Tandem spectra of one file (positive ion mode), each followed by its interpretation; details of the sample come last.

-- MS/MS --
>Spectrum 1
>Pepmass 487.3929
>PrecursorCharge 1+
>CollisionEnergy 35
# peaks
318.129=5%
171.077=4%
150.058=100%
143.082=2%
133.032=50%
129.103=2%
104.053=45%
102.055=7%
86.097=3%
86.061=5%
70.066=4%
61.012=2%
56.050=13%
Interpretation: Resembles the [M+H]+ spectrum of Met-C23:0 (CCCCCCCCCCCCCCCCCCCCCCC(=O)NC(CCSC)C(=O)O, m/z 486.3975); the precursor differs by +N -CH. That gives C27H54N2O3S ([M+H]+). The scaffold is a hypothesis. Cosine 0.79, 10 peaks. Elutes at 370 s.
Peak formulas, by exact mass: m/z 56.050 C3H6N+; m/z 61.012 C2H5S+; m/z 70.066 C4H8N+; m/z 86.097 C5H12N+; m/z 102.055 C4H8NO2+; m/z 104.053 C4H10NS+; m/z 133.032 C5H9O2S+; m/z 150.058 C5H12NO2S+

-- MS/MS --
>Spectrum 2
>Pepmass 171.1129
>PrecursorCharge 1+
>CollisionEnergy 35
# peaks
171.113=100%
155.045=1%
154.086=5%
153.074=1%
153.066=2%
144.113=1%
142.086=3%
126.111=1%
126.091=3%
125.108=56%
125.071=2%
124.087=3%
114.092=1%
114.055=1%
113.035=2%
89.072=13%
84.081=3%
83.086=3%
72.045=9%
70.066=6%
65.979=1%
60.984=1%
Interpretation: Ion C8H15N2O2+, likely [M+H]+ of C8H14N2O2; structure open. Confidence 0.82. Elutes at 370 s.
Peak formulas, by exact mass: m/z 70.066 C4H8N+; m/z 72.045 C3H6NO+ (C5H9NO lost); m/z 83.086 C6H11+ (C2H4N2O2 lost); m/z 84.081 C5H10N+ (C3H5NO2 lost); m/z 89.072 C3H9N2O+ (C5H6O lost); m/z 125.108 C7H13N2+ (CH2O2 lost); m/z 126.091 C7H12NO+ (CH3NO lost); m/z 142.086 C7H12NO2+ (CH3N lost); m/z 154.086 C8H12NO2+ (NH3 lost); m/z 171.113 C8H15N2O2+ (precursor)

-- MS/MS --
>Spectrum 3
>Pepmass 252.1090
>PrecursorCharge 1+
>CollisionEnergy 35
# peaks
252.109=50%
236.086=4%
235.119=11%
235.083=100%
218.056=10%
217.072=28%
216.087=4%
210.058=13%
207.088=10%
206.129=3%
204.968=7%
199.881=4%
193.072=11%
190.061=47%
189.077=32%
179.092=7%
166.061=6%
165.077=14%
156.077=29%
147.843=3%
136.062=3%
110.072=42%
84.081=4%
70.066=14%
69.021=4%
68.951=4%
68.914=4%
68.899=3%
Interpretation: Ion C10H14N5O3+, likely [M+H]+ of C10H13N5O3; structure open. Confidence 0.81. Elutes at 371 s.
Candidates, with the chance of each: NC(=O)CC1NC(=O)C(Cc2cnc[nH]2)NC1=O as [M+H]+ (in silico), p=0.20; Asparaginyl-Histidine, NC(=O)CC(N)C(=O)NC(Cc1c[nH]cn1)C(=O)O as [M+H-H2O]+, p=0.04; none of these, p=0.76
Peak formulas, by exact mass: m/z 70.066 C4H8N+; m/z 110.072 C5H8N3+; m/z 156.077 C6H10N3O2+ (C4H4N2O lost); m/z 165.077 C7H9N4O+ (C3H5NO2 lost); m/z 166.061 C7H8N3O2+ (C3H6N2O lost); m/z 189.077 C9H9N4O+ (CH5NO2 lost); m/z 190.061 C9H8N3O2+ (CH6N2O lost); m/z 193.072 C8H9N4O2+ (C2H5NO lost); m/z 207.088 C9H11N4O2+ (CH3NO lost); m/z 217.072 C10H9N4O2+ (H2O + NH3 lost); m/z 235.083 C10H11N4O3+ (NH3 lost); m/z 252.109 C10H14N5O3+ (precursor)

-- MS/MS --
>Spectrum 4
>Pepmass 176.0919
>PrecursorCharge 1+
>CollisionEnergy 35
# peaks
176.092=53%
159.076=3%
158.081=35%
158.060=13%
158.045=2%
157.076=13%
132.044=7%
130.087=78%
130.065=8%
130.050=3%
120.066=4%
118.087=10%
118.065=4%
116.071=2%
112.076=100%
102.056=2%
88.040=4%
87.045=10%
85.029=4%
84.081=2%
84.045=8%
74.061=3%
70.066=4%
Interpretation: [M+H]+ of C7H13NO4; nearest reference CCNC(CCC(=O)O)C(=O)O, or a close isomer. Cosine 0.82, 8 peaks. Elutes at 371 s.
Peak formulas, by exact mass: m/z 84.045 C4H6NO+ (C3H8O3 lost); m/z 84.081 C5H10N+ (C2H4O4 lost); m/z 85.029 C4H5O2+ (C3H9NO2 lost); m/z 112.076 C6H10NO+ (CH2O2 + H2O lost); m/z 130.050 C5H8NO3+ (C2H6O lost); m/z 130.087 C6H12NO2+ (CH2O2 lost); m/z 158.081 C7H12NO3+ (H2O lost); m/z 176.092 C7H14NO4+ (precursor)

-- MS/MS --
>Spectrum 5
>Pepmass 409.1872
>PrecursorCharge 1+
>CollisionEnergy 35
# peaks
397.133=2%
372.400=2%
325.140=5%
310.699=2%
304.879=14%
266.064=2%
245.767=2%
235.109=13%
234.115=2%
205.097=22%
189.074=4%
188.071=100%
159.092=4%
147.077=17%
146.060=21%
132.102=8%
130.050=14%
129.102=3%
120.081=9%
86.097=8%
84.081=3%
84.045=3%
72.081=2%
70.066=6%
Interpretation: The ion is C22H25N4O4+. Confidence 0.98. Elutes at 372 s.
Candidates for C22H24N4O4 [M+H]+, with the chance of each: NCC(=O)NC(Cc1ccccc1)C(=O)NC(Cc1c[nH]c2ccccc12)C(=O)O, p=0.33; NC(Cc1ccccc1)C(=O)NCC(=O)NC(Cc1c[nH]c2ccccc12)C(=O)O, p=0.09; none of these, p=0.58
Peak formulas, by exact mass: m/z 70.066 C4H8N+; m/z 86.097 C5H12N+; m/z 120.081 C8H10N+; m/z 130.050 C5H8NO3+; m/z 132.102 C6H14NO2+; m/z 146.060 C9H8NO+; m/z 147.077 C5H11N2O3+; m/z 159.092 C10H11N2+; m/z 188.071 C11H10NO2+; m/z 205.097 C11H13N2O2+; m/z 235.109 C12H15N2O3+

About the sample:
Sample origin: Bacteroides fragilis
MS platform: Thermo Q-Exactive HF
Method: HILIC-HRMS
Time: 24 h
Material: microbial cells
Strain: ATCC 25285
Treatment: 13C-labelled inulin tracer
Sample: sample source: Bacteroides fragilis cells
Project: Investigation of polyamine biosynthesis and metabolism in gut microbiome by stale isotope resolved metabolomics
